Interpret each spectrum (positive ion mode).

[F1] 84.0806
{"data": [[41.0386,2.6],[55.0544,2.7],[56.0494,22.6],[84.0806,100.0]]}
The ion is C5H10N+. Confidence 1.00. Retention time: 18.1 min. Collision energy 50.
Candidates, with the chance of each: Prolinol, OCC1CCCN1 as [M+H-H2O]+ 0.26; piperidin-3-ol, OC1CCCNC1 as [M+H-H2O]+ 0.10; Tetrahydropyridine, C1=CNCCC1 as [M+H]+ 0.05; something else 0.59
Fragment ions: 84.0806 C5H10N+ (precursor); 56.0494 C3H6N+ (loss of C2H4); 55.0544 C4H7+ (loss of CH3N); 41.0386 C3H5+ (loss of C2H5N)

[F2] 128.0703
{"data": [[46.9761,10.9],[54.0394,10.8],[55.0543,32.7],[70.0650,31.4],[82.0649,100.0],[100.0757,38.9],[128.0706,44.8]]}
The ion is C6H10NO2+. Confidence 0.99. Retention time: 18.1 min. Collision energy 50.
Fragment ions: 128.0706 C6H10NO2+ (precursor); 100.0757 C5H10NO+ (loss of CO); 82.0649 C5H8N+ (loss of CH2O2); 70.0650 C4H8N+ (loss of C2H2O2); 55.0543 C4H7+ (loss of C2H3NO2)

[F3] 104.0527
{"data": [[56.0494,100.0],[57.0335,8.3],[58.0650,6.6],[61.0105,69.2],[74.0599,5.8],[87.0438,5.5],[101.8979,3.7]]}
The ion is C4H10NS+. Possibly formed in the source. Confidence 1.00. Retention time: 18.2 min. Collision energy 50.
Fragment ions: 61.0105 C2H5S+ (loss of C2H5N); 58.0650 C3H8N+ (loss of CH2S); 56.0494 C3H6N+ (loss of CH4S)

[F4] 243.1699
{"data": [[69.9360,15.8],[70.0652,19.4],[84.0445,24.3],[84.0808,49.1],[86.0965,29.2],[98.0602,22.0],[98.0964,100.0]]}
The ion is C12H23N2O3+. Confidence 0.96. Retention time: 18.2 min. Collision energy 50.
Fragment ions: 98.0964 C6H12N+; 98.0602 C5H8NO+; 86.0965 C5H12N+; 84.0808 C5H10N+; 84.0445 C4H6NO+; 70.0652 C4H8N+

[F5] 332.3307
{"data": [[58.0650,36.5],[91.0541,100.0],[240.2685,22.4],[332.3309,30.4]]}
Benzyl-dimethyl-tetradecylammonium, CCCCCCCCCCCCCC[N+](C)(C)Cc1ccccc1 or a close isomer (C23H42N, [M]+). Likely class: Benzene and substituted derivatives. Confidence 0.97. Retention time: 18.2 min. Collision energy 50.
Candidates for C23H42N [M]+, with the chance of each: Benzyl-dimethyl-tetradecylammonium, CCCCCCCCCCCCCC[N+](C)(C)Cc1ccccc1 0.97; something else 0.03
Fragment ions: 332.3309 C23H42N+ (precursor); 240.2685 C16H34N+ (loss of C7H8); 91.0541 C7H7+; 58.0650 C3H8N+

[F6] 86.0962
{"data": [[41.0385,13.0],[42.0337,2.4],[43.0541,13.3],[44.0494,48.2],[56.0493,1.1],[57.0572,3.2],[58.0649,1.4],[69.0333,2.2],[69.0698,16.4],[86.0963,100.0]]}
The ion is C5H12N+. Possibly formed in the source. Confidence 1.00. Retention time: 18.1 min. Collision energy 50.
Fragment ions: 86.0963 C5H12N+ (precursor); 69.0698 C5H9+ (loss of NH3); 44.0494 C2H6N+ (loss of C3H6); 43.0541 C3H7+ (loss of C2H5N); 42.0337 C2H4N+ (loss of C3H8); 41.0385 C3H5+ (loss of C2H7N)

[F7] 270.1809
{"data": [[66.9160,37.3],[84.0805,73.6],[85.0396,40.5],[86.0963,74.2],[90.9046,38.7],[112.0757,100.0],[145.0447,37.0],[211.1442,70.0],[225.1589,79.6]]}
The ion is C13H24N3O3+. Likely class: Carboxylic acids and derivatives. Confidence 0.94. Retention time: 18.1 min. Collision energy 50.
Fragment ions: 225.1589 C12H21N2O2+ (loss of CH3NO); 211.1442 C11H19N2O2+ (loss of C2H5NO); 112.0757 C6H10NO+; 86.0963 C5H12N+; 85.0396 C3H5N2O+; 84.0805 C5H10N+

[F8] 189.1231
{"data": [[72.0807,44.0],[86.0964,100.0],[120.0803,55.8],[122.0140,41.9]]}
Ion C8H17N2O3+, likely [M+H]+ of C8H16N2O3; structure open. Likely class: Carboxylic acids and derivatives. Confidence 0.95. Retention time: 18.1 min. Collision energy 50.
Fragment ions: 86.0964 C5H12N+; 72.0807 C4H10N+

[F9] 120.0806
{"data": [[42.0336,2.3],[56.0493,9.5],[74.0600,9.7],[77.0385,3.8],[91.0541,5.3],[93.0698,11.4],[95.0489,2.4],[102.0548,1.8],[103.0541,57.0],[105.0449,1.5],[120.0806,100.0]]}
The ion is C8H10N+. Possibly formed in the source. Confidence 1.00. Retention time: 18.2 min. Collision energy 50.
Fragment ions: 120.0806 C8H10N+ (precursor); 103.0541 C8H7+ (loss of NH3); 93.0698 C7H9+ (loss of HCN); 91.0541 C7H7+ (loss of CH3N); 77.0385 C6H5+ (loss of C2H5N); 56.0493 C3H6N+ (loss of C5H4); 42.0336 C2H4N+ (loss of C6H6)

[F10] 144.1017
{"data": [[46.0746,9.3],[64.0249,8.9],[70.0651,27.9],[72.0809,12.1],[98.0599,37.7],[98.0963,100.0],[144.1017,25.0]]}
The ion is C7H14NO2+. Confidence 1.00. Retention time: 18.2 min. Collision energy 50.
Fragment ions: 144.1017 C7H14NO2+ (precursor); 98.0963 C6H12N+ (loss of CH2O2); 98.0599 C5H8NO+ (loss of C2H6O); 72.0809 C4H10N+ (loss of C3H4O2); 70.0651 C4H8N+ (loss of C3H6O2)

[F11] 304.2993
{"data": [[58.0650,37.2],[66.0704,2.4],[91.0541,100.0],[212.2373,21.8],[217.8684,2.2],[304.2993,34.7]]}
The ion is C21H38N+. Likely class: Benzene and substituted derivatives. Confidence 1.00. Retention time: 18.1 min. Collision energy 50.
Fragment ions: 304.2993 C21H38N+ (precursor); 212.2373 C14H30N+ (loss of C7H8); 91.0541 C7H7+; 58.0650 C3H8N+

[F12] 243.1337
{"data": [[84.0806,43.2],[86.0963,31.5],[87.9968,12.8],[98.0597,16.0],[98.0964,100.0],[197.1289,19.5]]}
Best ion formula, uncertain: C11H19N2O4+. Confidence 0.88. Retention time: 18.2 min. Collision energy 50.
Fragment ions: 197.1289 C10H17N2O2+ (loss of CH2O2); 98.0964 C6H12N+; 98.0597 C5H8NO+; 86.0963 C5H12N+; 84.0806 C5H10N+

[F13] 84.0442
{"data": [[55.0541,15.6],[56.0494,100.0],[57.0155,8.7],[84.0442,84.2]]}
The ion is C4H6NO+. Possibly formed in the source. Confidence 0.97. Retention time: 18.2 min. Collision energy 50.
Fragment ions: 84.0442 C4H6NO+ (precursor); 56.0494 C3H6N+ (loss of CO)

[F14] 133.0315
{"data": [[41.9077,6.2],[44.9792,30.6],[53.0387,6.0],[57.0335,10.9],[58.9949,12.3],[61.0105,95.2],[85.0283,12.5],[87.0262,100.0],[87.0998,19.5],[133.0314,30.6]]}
The ion is C5H9O2S+. Confidence 1.00. Retention time: 18.2 min. Collision energy 50.
Fragment ions: 133.0314 C5H9O2S+ (precursor); 87.0262 C4H7S+ (loss of CH2O2); 85.0283 C4H5O2+ (loss of CH4S); 61.0105 C2H5S+ (loss of C3H4O2); 58.9949 C2H3S+ (loss of C3H6O2); 57.0335 C3H5O+ (loss of C2H4OS); 53.0387 C4H5+ (loss of CH4O2S); 44.9792 CHS+ (loss of C4H8O2)

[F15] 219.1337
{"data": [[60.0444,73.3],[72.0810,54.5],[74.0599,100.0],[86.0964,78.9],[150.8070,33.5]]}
Ion C9H19N2O4+, likely [M+H]+ of C9H18N2O4; structure open. Likely class: Carboxylic acids and derivatives. Confidence 0.99. Retention time: 18.2 min. Collision energy 50.
Fragment ions: 86.0964 C5H12N+; 74.0599 C3H8NO+; 72.0810 C4H10N+; 60.0444 C2H6NO+

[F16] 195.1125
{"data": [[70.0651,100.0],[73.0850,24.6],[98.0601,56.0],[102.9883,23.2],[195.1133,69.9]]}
The ion is C10H15N2O2+. Confidence 0.99. Retention time: 18.1 min. Collision energy 50.
Fragment ions: 195.1133 C10H15N2O2+ (precursor); 98.0601 C5H8NO+ (loss of C5H7NO); 70.0651 C4H8N+

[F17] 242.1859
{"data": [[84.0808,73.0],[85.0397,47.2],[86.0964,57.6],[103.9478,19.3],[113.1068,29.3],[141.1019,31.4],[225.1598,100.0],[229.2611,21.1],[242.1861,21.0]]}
Ion C12H24N3O2+, likely [M+H]+ of C12H23N3O2; structure open. Confidence 0.72. Retention time: 18.1 min. Collision energy 50.
Candidates for C12H23N3O2 [M+H]+, with the chance of each: 3-(4-aminobutyl)-6-(2-methylpropyl)piperazine-2,5-dione, CC(C)CC1NC(=O)C(CCCCN)NC1=O 0.34; 3-(4-aminobutyl)-6-[(2S)-butan-2-yl]piperazine-2,5-dione, CCC(C)C1NC(=O)C(CCCCN)NC1=O (in silico) 0.12; something else 0.54
Fragment ions: 242.1861 C12H24N3O2+ (precursor); 225.1598 C12H21N2O2+ (loss of NH3); 141.1019 C7H13N2O+; 113.1068 C6H13N2+; 86.0964 C5H12N+; 85.0397 C3H5N2O+; 84.0808 C5H10N+

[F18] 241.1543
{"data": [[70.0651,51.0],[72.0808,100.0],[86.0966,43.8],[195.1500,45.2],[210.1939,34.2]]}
The ion is C12H21N2O3+. Confidence 1.00. Retention time: 18.1 min. Collision energy 50.
Fragment ions: 195.1500 C11H19N2O+ (loss of CH2O2); 86.0966 C5H12N+; 72.0808 C4H10N+; 70.0651 C4H8N+

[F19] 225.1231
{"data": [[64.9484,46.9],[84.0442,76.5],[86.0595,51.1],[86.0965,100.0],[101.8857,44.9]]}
The ion is C11H17N2O3+. Likely class: Carboxylic acids and derivatives. Confidence 0.96. Retention time: 18.2 min. Collision energy 50.
Candidates, with the chance of each: Pyroglutamylleucine, CC(C)CC(NC(=O)C1CCC(=O)N1)C(=O)O as [M+H-H2O]+ 0.15; 5-[2-oxo-3-(5-oxopyrrolidin-2-yl)propyl]pyrrolidin-2-one, O=C(CC1CCC(=O)N1)CC1CCC(=O)N1 as [M+H]+ 0.04; something else 0.81
Fragment ions: 86.0965 C5H12N+; 86.0595 C4H8NO+; 84.0442 C4H6NO+

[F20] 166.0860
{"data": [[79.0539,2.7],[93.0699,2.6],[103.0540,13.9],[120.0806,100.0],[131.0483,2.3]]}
Phenylalanine, C9H11NO2, [M+H]+, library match (level 2). SMILES NC(Cc1ccccc1)C(=O)O No standard was run, so an isomer is possible. Belongs to Organic acids and derivatives / Carboxylic acids and derivatives. Retention time: 18.2 min. Collision energy 50.
Fragment ions: 131.0483 C9H7O+ (loss of H2O + NH3); 120.0806 C8H10N+ (loss of CH2O2); 103.0540 C8H7+ (loss of CH5NO2); 93.0699 C7H9+ (loss of C2H3NO2); 79.0539 C6H7+ (loss of C3H5NO2)

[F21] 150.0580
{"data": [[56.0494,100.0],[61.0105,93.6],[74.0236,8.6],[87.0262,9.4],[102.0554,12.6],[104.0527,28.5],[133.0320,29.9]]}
Neutral formula C5H11NO2S ([M+H]+); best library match Methionine, SMILES CSCCC(N)C(=O)O. (Organic acids and derivatives > Carboxylic acids and derivatives). Retention time: 18.1 min. Collision energy 50.
Fragment ions: 133.0320 C5H9O2S+ (loss of NH3); 104.0527 C4H10NS+ (loss of CH2O2); 102.0554 C4H8NO2+ (loss of CH4S); 87.0262 C4H7S+ (loss of CH5NO2); 74.0236 C2H4NO2+ (loss of C3H8S); 61.0105 C2H5S+ (loss of C3H7NO2); 56.0494 C3H6N+ (loss of C2H6O2S)

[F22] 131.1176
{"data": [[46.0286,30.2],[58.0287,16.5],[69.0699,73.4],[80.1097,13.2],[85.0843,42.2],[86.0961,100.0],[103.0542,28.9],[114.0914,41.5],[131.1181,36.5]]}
Ion C6H15N2O+, likely [M+H]+ of C6H14N2O; structure open. Likely class: Carboxylic acids and derivatives. Confidence 0.96. Retention time: 18.2 min. Collision energy 50.
Candidates for C6H14N2O [M+H]+, with the chance of each: N-(5-aminopentyl)formamide, NCCCCCNC=O 0.45; something else 0.55
Fragment ions: 131.1181 C6H15N2O+ (precursor); 114.0914 C6H12NO+ (loss of NH3); 86.0961 C5H12N+ (loss of CH3NO); 69.0699 C5H9+ (loss of CH6N2O); 58.0287 C2H4NO+ (loss of C4H11N); 46.0286 CH4NO+ (loss of C5H11N)

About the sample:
Organism: Escherichia coli
Mass spectrometer: Thermo Orbitrap Exploris 240
Time: 0 h
Strain: clinical isolate
Dose: 4x MIC
Material: culture supernatant
Title: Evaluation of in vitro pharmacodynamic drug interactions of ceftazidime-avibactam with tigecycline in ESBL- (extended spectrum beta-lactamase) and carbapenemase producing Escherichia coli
